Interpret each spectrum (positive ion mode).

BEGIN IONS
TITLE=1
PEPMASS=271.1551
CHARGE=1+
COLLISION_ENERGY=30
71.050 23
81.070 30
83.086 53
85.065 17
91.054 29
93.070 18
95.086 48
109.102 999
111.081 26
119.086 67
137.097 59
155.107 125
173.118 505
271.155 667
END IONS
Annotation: Composition C14H23O5+; not identified further. Likely class: Fatty Acyls. RT 0.5 min.

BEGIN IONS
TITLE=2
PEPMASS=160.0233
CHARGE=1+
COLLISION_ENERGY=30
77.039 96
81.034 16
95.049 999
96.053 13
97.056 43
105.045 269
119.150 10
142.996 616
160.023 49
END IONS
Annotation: Precursor ion composition C6H7FNOS+; no structure assigned. RT 0.7 min.

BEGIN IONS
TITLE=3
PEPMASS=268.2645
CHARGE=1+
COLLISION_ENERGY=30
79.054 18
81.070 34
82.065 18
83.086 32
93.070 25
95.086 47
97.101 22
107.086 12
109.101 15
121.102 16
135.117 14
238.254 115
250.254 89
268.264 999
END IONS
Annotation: Composition C17H34NO+; not identified further. RT 1.1 min.

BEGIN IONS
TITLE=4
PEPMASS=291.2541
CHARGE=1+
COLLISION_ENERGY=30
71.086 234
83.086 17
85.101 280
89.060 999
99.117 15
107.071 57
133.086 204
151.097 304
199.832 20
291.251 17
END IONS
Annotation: Composition C16H35O4+; not identified further. Likely class: Organooxygen compounds. RT 1.3 min.

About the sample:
Species: Homo sapiens
Acquired on: Thermo Q Exactive Plus Orbitrap
Study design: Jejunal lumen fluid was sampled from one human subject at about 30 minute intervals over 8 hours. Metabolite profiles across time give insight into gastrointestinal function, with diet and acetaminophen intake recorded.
Sample metadata: material: jejunum lumen supernatant; time: time point 1; method: CSH, positive mode; factor: Time point 1
Title: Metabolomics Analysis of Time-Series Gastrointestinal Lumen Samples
